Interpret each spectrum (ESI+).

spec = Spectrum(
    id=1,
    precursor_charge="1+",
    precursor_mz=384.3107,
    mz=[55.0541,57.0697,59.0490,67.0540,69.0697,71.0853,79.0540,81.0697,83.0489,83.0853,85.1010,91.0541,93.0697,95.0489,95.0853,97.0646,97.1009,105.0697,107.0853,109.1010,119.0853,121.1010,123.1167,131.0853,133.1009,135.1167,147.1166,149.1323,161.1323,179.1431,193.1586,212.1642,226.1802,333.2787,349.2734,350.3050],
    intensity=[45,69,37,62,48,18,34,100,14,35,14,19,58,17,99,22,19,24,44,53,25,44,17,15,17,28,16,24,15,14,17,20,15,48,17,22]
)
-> Ion formula C22H42NO4+; adduct and structure open. tR 1.2 min. Collision energy 35.
Annotated peaks: 55.0541 C4H7+; 57.0697 C4H9+; 59.0490 C3H7O+; 67.0540 C5H7+; 69.0697 C5H9+; 71.0853 C5H11+; 79.0540 C6H7+; 81.0697 C6H9+; 83.0489 C5H7O+; 83.0853 C6H11+; 85.1010 C6H13+; 91.0541 C7H7+; 93.0697 C7H9+; 95.0489 C6H7O+; 95.0853 C7H11+; 97.0646 C6H9O+; 97.1009 C7H13+; 105.0697 C8H9+; 107.0853 C8H11+; 109.1010 C8H13+; 119.0853 C9H11+; 121.1010 C9H13+; 123.1167 C9H15+; 131.0853 C10H11+; 133.1009 C10H13+; 135.1167 C10H15+; 147.1166 C11H15+; 149.1323 C11H17+; 161.1323 C12H17+; 179.1431 C12H19O+; 193.1586 C13H21O+ (C9H21NO3 lost); 212.1642 C12H22NO2+ (C10H20O2 lost); 226.1802 C13H24NO2+ (C9H18O2 lost); 349.2734 C22H37O3+ (H2O + NH3 lost)

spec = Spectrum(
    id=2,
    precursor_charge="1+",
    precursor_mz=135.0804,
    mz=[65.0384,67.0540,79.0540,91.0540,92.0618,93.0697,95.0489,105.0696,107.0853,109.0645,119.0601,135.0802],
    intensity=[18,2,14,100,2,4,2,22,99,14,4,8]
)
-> Ion formula C9H11O+; adduct and structure open. tR 1.2 min. Collision energy 35.
Annotated peaks: 65.0384 C5H5+ (C4H6O lost); 79.0540 C6H7+ (C3H4O lost); 91.0540 C7H7+ (C2H4O lost); 105.0696 C8H9+ (CH2O lost); 107.0853 C8H11+ (CO lost); 109.0645 C7H9O+ (C2H2 lost); 135.0802 C9H11O+ (precursor)

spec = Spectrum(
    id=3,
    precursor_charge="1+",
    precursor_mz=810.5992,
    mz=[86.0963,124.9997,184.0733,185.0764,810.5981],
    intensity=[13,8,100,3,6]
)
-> Ion formula C44H86NNaO8P+; adduct and structure open. Likely class: Glycerophospholipids. Another ion of the same compound would help confirm this. tR 1.2 min. Collision energy 35.
Annotated peaks: 86.0963 C5H12N+; 810.5981 C44H86NNaO8P+ (precursor)

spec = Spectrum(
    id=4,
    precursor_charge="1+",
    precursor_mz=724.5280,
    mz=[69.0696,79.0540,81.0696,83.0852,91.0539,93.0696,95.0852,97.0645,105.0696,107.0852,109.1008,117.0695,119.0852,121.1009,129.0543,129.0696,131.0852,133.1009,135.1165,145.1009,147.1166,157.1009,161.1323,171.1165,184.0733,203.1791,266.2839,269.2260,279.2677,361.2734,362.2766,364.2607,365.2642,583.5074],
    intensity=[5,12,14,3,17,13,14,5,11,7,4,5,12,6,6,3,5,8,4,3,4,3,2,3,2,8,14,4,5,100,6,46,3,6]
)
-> [M+H]+ of PE O-36:5, C41H74NO7P. tR 1.2 min. Collision energy 35.
Annotated peaks: 69.0696 C5H9+; 79.0540 C6H7+; 81.0696 C6H9+; 91.0539 C7H7+; 93.0696 C7H9+; 95.0852 C7H11+; 97.0645 C6H9O+; 105.0696 C8H9+; 107.0852 C8H11+; 109.1008 C8H13+; 117.0695 C9H9+; 119.0852 C9H11+; 121.1009 C9H13+; 129.0543 C6H9O3+; 131.0852 C10H11+; 133.1009 C10H13+; 203.1791 C15H23+; 266.2839 C18H36N+; 279.2677 C19H35O+; 361.2734 C23H37O3+; 364.2607 C18H39NO4P+; 583.5074 C39H67O3+ (C2H8NO4P lost)

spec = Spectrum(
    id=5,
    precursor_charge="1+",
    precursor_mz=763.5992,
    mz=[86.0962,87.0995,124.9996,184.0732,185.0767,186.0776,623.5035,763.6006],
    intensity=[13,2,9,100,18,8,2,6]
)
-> No confident match or formula. tR 1.3 min. Collision energy 35.

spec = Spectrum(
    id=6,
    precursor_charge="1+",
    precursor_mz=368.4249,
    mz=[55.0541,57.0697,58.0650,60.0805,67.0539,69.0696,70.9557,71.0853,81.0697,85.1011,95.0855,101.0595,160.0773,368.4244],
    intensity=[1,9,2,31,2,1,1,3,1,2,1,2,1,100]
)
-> Ion formula C25H54N+; adduct and structure open. tR 1.3 min. Collision energy 35.
Annotated peaks: 55.0541 C4H7+; 57.0697 C4H9+; 58.0650 C3H8N+; 60.0805 C3H10N+; 69.0696 C5H9+; 71.0853 C5H11+; 85.1011 C6H13+; 368.4244 C25H54N+ (precursor)

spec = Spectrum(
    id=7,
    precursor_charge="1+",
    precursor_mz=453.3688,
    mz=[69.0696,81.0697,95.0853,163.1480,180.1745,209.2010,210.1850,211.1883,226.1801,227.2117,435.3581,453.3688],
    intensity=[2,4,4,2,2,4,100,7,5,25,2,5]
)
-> Ion formula probably C26H49N2O4+. tR 1.7 min. Collision energy 35.
Annotated peaks: 95.0853 C7H11+; 209.2010 C13H25N2+; 210.1850 C13H24NO+; 226.1801 C13H24NO2+; 227.2117 C13H27N2O+; 453.3688 C26H49N2O4+ (precursor)

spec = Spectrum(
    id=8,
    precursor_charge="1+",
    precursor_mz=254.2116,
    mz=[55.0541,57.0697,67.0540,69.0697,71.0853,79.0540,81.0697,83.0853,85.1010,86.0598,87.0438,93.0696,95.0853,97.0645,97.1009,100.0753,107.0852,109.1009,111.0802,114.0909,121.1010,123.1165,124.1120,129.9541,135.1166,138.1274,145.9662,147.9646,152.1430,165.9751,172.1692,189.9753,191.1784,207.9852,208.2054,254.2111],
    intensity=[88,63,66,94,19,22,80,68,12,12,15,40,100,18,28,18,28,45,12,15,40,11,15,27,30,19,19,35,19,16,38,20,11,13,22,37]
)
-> Ion formula C15H28NO2+; adduct and structure open. tR 1.7 min. Collision energy 35.
Annotated peaks: 55.0541 C4H7+ (C11H21NO2 lost); 57.0697 C4H9+ (C11H19NO2 lost); 67.0540 C5H7+ (C10H21NO2 lost); 69.0697 C5H9+ (C10H19NO2 lost); 71.0853 C5H11+ (C10H17NO2 lost); 79.0540 C6H7+ (C9H21NO2 lost); 81.0697 C6H9+ (C9H19NO2 lost); 83.0853 C6H11+ (C9H17NO2 lost); 85.1010 C6H13+ (C9H15NO2 lost); 86.0598 C4H8NO+ (C11H20O lost); 87.0438 C4H7O2+ (C11H21N lost); 93.0696 C7H9+ (C8H19NO2 lost); 95.0853 C7H11+ (C8H17NO2 lost); 97.0645 C6H9O+ (C9H19NO lost); 97.1009 C7H13+ (C8H15NO2 lost); 100.0753 C5H10NO+ (C10H18O lost); 107.0852 C8H11+ (C7H17NO2 lost); 109.1009 C8H13+ (C7H15NO2 lost); 111.0802 C7H11O+ (C8H17NO lost); 114.0909 C6H12NO+ (C9H16O lost); 121.1010 C9H13+ (C6H15NO2 lost); 123.1165 C9H15+ (C6H13NO2 lost); 124.1120 C8H14N+ (C7H14O2 lost); 135.1166 C10H15+ (C5H13NO2 lost); 138.1274 C9H16N+ (C6H12O2 lost); 152.1430 C10H18N+ (C5H10O2 lost); 172.1692 C10H22NO+ (C5H6O lost); 191.1784 C14H23+ (CH5NO2 lost); 208.2054 C14H26N+ (CH2O2 lost); 254.2111 C15H28NO2+ (precursor)

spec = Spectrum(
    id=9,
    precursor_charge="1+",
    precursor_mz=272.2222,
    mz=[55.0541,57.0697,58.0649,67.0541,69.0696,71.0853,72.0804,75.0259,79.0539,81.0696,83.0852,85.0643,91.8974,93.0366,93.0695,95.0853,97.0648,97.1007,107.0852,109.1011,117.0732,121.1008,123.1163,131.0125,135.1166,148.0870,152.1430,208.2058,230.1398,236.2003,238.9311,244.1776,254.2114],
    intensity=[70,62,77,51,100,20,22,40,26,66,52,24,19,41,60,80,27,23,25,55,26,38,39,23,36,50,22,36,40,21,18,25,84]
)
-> Ion formula C15H30NO3+; adduct and structure open. tR 1.7 min. Collision energy 35.
Possible structures for C15H29NO3 [M+H]+ (probability): 15-amino-15-oxopentadecanoic acid, NC(=O)CCCCCCCCCCCCCC(=O)O (in silico) (0.11); N-Dodecanoyl-N-methylglycine, CCCCCCCCCCCC(=O)N(C)CC(=O)O (0.06); none of these (0.83)
Annotated peaks: 55.0541 C4H7+; 57.0697 C4H9+; 58.0649 C3H8N+; 67.0541 C5H7+; 69.0696 C5H9+; 71.0853 C5H11+; 72.0804 C4H10N+; 79.0539 C6H7+ (C9H23NO3 lost); 81.0696 C6H9+ (C9H21NO3 lost); 83.0852 C6H11+ (C9H19NO3 lost); 85.0643 C5H9O+ (C10H21NO2 lost); 93.0695 C7H9+ (C8H21NO3 lost); 95.0853 C7H11+ (C8H19NO3 lost); 97.0648 C6H9O+ (C9H21NO2 lost); 97.1007 C7H13+ (C8H17NO3 lost); 107.0852 C8H11+ (C7H19NO3 lost); 109.1011 C8H13+ (C7H17NO3 lost); 121.1008 C9H13+ (C6H17NO3 lost); 123.1163 C9H15+ (C6H15NO3 lost); 135.1166 C10H15+ (C5H15NO3 lost); 148.0870 C10H12O+•; 152.1430 C10H18N+ (C5H12O3 lost); 208.2058 C14H26N+ (CH2O2 + H2O lost); 236.2003 C15H26NO+ (2 H2O lost); 254.2114 C15H28NO2+ (H2O lost)

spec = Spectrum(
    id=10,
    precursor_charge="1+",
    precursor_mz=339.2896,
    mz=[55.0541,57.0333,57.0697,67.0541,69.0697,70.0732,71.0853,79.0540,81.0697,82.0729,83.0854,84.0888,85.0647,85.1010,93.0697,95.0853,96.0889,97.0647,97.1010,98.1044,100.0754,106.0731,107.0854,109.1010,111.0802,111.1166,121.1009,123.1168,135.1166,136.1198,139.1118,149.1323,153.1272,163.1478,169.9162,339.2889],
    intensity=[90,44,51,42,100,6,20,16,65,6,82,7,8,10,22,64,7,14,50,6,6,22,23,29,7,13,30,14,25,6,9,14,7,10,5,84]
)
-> Likely formula C21H40O4 ([M+H-H2O]+, ion C21H39O3+). Likely class: Glycerolipids. tR 1.8 min. Collision energy 35.
Annotated peaks: 55.0541 C4H7+; 57.0333 C3H5O+; 57.0697 C4H9+; 67.0541 C5H7+; 69.0697 C5H9+; 71.0853 C5H11+; 79.0540 C6H7+; 81.0697 C6H9+; 83.0854 C6H11+; 85.0647 C5H9O+; 85.1010 C6H13+; 93.0697 C7H9+; 95.0853 C7H11+; 97.0647 C6H9O+; 97.1010 C7H13+; 107.0854 C8H11+; 109.1010 C8H13+; 111.0802 C7H11O+; 111.1166 C8H15+; 121.1009 C9H13+; 123.1168 C9H15+; 135.1166 C10H15+; 139.1118 C9H15O+; 149.1323 C11H17+ (C10H22O3 lost); 153.1272 C10H17O+ (C11H22O2 lost); 163.1478 C12H19+ (C9H20O3 lost); 339.2889 C21H39O3+ (precursor)

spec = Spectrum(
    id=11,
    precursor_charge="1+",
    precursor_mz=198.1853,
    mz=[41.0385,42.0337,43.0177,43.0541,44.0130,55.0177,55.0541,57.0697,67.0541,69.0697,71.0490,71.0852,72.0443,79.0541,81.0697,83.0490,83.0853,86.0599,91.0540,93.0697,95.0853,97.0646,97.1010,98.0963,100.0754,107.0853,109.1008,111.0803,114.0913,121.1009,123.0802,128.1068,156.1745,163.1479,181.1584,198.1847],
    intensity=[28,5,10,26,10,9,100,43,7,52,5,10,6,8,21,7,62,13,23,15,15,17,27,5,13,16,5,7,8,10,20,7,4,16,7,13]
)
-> Ion formula C12H24NO+; adduct and structure open. tR 1.8 min. Collision energy 35.
Possible structures for C12H23NO [M+H]+ (probability): Azacyclotridecan-2-one, O=C1CCCCCCCCCCCN1 (0.37); none of these (0.63)
Annotated peaks: 41.0385 C3H5+ (C9H19NO lost); 42.0337 C2H4N+ (C10H20O lost); 43.0177 C2H3O+ (C10H21N lost); 43.0541 C3H7+ (C9H17NO lost); 44.0130 CH2NO+ (C11H22 lost); 55.0177 C3H3O+ (C9H21N lost); 55.0541 C4H7+ (C8H17NO lost); 57.0697 C4H9+ (C8H15NO lost); 67.0541 C5H7+ (C7H17NO lost); 69.0697 C5H9+ (C7H15NO lost); 71.0490 C4H7O+ (C8H17N lost); 71.0852 C5H11+ (C7H13NO lost); 72.0443 C3H6NO+ (C9H18 lost); 79.0541 C6H7+ (C6H17NO lost); 81.0697 C6H9+ (C6H15NO lost); 83.0490 C5H7O+ (C7H17N lost); 83.0853 C6H11+ (C6H13NO lost); 86.0599 C4H8NO+ (C8H16 lost); 91.0540 C7H7+ (C5H17NO lost); 93.0697 C7H9+ (C5H15NO lost); 95.0853 C7H11+ (C5H13NO lost); 97.0646 C6H9O+ (C6H15N lost); 97.1010 C7H13+ (C5H11NO lost); 98.0963 C6H12N+ (C6H12O lost); 100.0754 C5H10NO+ (C7H14 lost); 107.0853 C8H11+ (C4H13NO lost); 109.1008 C8H13+ (C4H11NO lost); 111.0803 C7H11O+ (C5H13N lost); 114.0913 C6H12NO+ (C6H12 lost); 121.1009 C9H13+ (C3H11NO lost); 128.1068 C7H14NO+ (C5H10 lost); 156.1745 C10H22N+ (C2H2O lost); 163.1479 C12H19+ (H2O + NH3 lost); 181.1584 C12H21O+ (NH3 lost); 198.1847 C12H24NO+ (precursor)

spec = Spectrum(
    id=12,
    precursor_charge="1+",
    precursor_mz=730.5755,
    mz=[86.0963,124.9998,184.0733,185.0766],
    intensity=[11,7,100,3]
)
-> Ion formula C41H81NO7P+; adduct and structure open. Likely class: Glycerophospholipids. tR 2.0 min. Collision energy 35.
Annotated peaks: 86.0963 C5H12N+; 124.9998 C2H6O4P+; 184.0733 C5H15NO4P+

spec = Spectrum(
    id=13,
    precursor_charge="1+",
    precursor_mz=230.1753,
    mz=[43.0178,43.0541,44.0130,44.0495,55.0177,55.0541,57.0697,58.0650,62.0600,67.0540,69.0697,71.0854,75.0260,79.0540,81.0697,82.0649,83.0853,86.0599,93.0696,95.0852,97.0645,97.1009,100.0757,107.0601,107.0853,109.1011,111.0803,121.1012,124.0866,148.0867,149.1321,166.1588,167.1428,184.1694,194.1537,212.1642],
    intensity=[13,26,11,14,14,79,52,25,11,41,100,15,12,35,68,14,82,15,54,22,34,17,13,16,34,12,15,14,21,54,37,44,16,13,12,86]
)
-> Likely formula C12H23NO3 ([M+H]+, ion C12H24NO3+). tR 2.0 min. Collision energy 35.
Possible structures for C12H23NO3 [M+H]+ (probability): 12-amino-12-oxododecanoic acid, NC(=O)CCCCCCCCCCC(=O)O (in silico) (0.14); none of these (0.86)
Annotated peaks: 43.0178 C2H3O+ (C10H21NO2 lost); 43.0541 C3H7+ (C9H17NO3 lost); 44.0130 CH2NO+ (C11H22O2 lost); 44.0495 C2H6N+ (C10H18O3 lost); 55.0177 C3H3O+ (C9H21NO2 lost); 55.0541 C4H7+ (C8H17NO3 lost); 57.0697 C4H9+ (C8H15NO3 lost); 58.0650 C3H8N+ (C9H16O3 lost); 62.0600 C2H8NO+ (C10H16O2 lost); 67.0540 C5H7+ (C7H17NO3 lost); 69.0697 C5H9+ (C7H15NO3 lost); 71.0854 C5H11+ (C7H13NO3 lost); 79.0540 C6H7+ (C6H17NO3 lost); 81.0697 C6H9+ (C6H15NO3 lost); 82.0649 C5H8N+ (C7H16O3 lost); 83.0853 C6H11+ (C6H13NO3 lost); 86.0599 C4H8NO+ (C8H16O2 lost); 93.0696 C7H9+ (C5H15NO3 lost); 95.0852 C7H11+ (C5H13NO3 lost); 97.0645 C6H9O+ (C6H15NO2 lost); 97.1009 C7H13+ (C5H11NO3 lost); 100.0757 C5H10NO+ (C7H14O2 lost); 107.0853 C8H11+ (C4H13NO3 lost); 109.1011 C8H13+ (C4H11NO3 lost); 111.0803 C7H11O+ (C5H13NO2 lost); 121.1012 C9H13+ (C3H11NO3 lost); 149.1321 C11H17+ (CH7NO3 lost); 166.1588 C11H20N+ (CH2O2 + H2O lost); 167.1428 C11H19O+ (CH5NO2 lost); 184.1694 C11H22NO+ (CH2O2 lost); 194.1537 C12H20NO+ (2 H2O lost); 212.1642 C12H22NO2+ (H2O lost)

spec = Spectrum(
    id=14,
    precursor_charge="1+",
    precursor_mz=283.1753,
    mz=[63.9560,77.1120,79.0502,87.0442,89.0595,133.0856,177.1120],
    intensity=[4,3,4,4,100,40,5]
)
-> Ion formula C12H27O7+; adduct and structure open. Likely class: Organooxygen compounds. tR 2.0 min. Collision energy 35.
Annotated peaks: 89.0595 C4H9O2+ (C8H18O5 lost); 133.0856 C6H13O3+ (C6H14O4 lost); 177.1120 C8H17O4+ (C4H10O3 lost)

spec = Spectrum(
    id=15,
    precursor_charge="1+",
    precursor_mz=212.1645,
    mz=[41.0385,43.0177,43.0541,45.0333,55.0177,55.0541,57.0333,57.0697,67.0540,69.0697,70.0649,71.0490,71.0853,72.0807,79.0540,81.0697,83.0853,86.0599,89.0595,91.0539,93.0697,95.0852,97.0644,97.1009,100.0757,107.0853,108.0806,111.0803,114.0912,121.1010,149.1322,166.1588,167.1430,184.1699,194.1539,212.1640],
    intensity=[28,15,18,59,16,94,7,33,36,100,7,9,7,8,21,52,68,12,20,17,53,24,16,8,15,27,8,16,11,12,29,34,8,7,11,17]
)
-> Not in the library, but it fragments like Azacyclotridecan-2-one (O=C1CCCCCCCCCCCN1) offset by +13.9793 = +O -H2. Ion C12H22NO2+, neutral C12H21NO2. The scaffold is a hypothesis. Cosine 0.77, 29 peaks. Possibly an in-source product of scan 13. tR 2.0 min. Collision energy 35.
Annotated peaks: 55.0177 C3H3O+ (C9H19NO lost); 55.0541 C4H7+ (C8H15NO2 lost); 57.0697 C4H9+ (C8H13NO2 lost); 67.0540 C5H7+ (C7H15NO2 lost); 69.0697 C5H9+ (C7H13NO2 lost); 70.0649 C4H8N+ (C8H14O2 lost); 71.0490 C4H7O+ (C8H15NO lost); 71.0853 C5H11+ (C7H11NO2 lost); 72.0807 C4H10N+ (C8H12O2 lost); 79.0540 C6H7+ (C6H15NO2 lost); 81.0697 C6H9+ (C6H13NO2 lost); 83.0853 C6H11+ (C6H11NO2 lost); 86.0599 C4H8NO+ (C8H14O lost); 91.0539 C7H7+ (C5H15NO2 lost); 93.0697 C7H9+ (C5H13NO2 lost); 95.0852 C7H11+ (C5H11NO2 lost); 97.0644 C6H9O+ (C6H13NO lost); 97.1009 C7H13+ (C5H9NO2 lost); 100.0757 C5H10NO+ (C7H12O lost); 107.0853 C8H11+ (C4H11NO2 lost); 111.0803 C7H11O+ (C5H11NO lost); 114.0912 C6H12NO+ (C6H10O lost); 121.1010 C9H13+ (C3H9NO2 lost); 194.1539 C12H20NO+ (H2O lost); 212.1640 C12H22NO2+ (precursor)

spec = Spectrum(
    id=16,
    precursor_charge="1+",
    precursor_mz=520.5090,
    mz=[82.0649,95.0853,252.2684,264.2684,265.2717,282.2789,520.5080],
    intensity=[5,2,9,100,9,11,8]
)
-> Ion formula C34H66NO2+; adduct and structure open. tR 2.2 min. Collision energy 35.
Annotated peaks: 82.0649 C5H8N+; 252.2684 C17H34N+; 264.2684 C18H34N+; 282.2789 C18H36NO+; 520.5080 C34H66NO2+ (precursor)

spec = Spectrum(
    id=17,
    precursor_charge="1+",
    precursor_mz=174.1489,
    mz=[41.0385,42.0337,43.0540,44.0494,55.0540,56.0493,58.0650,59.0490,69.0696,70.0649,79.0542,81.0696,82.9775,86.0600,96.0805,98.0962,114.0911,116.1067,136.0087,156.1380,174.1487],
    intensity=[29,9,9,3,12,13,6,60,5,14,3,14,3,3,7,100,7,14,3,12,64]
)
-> Ion formula C9H20NO2+; adduct and structure open. tR 2.5 min. Collision energy 35.
Annotated peaks: 41.0385 C3H5+ (C6H15NO2 lost); 42.0337 C2H4N+ (C7H16O2 lost); 43.0540 C3H7+ (C6H13NO2 lost); 55.0540 C4H7+ (C5H13NO2 lost); 56.0493 C3H6N+ (C6H14O2 lost); 58.0650 C3H8N+ (C6H12O2 lost); 59.0490 C3H7O+ (C6H13NO lost); 69.0696 C5H9+ (C4H11NO2 lost); 70.0649 C4H8N+ (C5H12O2 lost); 81.0696 C6H9+ (C3H11NO2 lost); 96.0805 C6H10N+ (C3H10O2 lost); 98.0962 C6H12N+ (C3H8O2 lost); 114.0911 C6H12NO+ (C3H8O lost); 116.1067 C6H14NO+ (C3H6O lost); 156.1380 C9H18NO+ (H2O lost); 174.1487 C9H20NO2+ (precursor)

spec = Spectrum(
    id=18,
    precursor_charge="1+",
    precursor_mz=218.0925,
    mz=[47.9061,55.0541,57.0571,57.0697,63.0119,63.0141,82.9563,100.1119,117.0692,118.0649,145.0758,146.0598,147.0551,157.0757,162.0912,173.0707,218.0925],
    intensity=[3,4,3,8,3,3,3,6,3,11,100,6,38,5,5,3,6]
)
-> Likely formula C11H11N3O2 ([M+H]+, ion C11H12N3O2+). tR 2.7 min. Collision energy 35.
Annotated peaks: 118.0649 C8H8N+ (C3H4N2O2 lost); 145.0758 C9H9N2+ (C2H3NO2 lost); 146.0598 C9H8NO+ (C2H4N2O lost); 147.0551 C8H7N2O+ (C3H5NO lost); 157.0757 C10H9N2+ (CH3NO2 lost); 162.0912 C10H12NO+ (CN2O lost); 218.0925 C11H12N3O2+ (precursor)

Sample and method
Organism or sample type: Homo sapiens
Instrument: Thermo Orbitrap Fusion Lumos Tribrid
Treatment: untreated control
Material: CAR-T cells
Method: HILIC positive mode
Health: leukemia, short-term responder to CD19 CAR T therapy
Sample metadata: outcome: Short term responders
Dataset: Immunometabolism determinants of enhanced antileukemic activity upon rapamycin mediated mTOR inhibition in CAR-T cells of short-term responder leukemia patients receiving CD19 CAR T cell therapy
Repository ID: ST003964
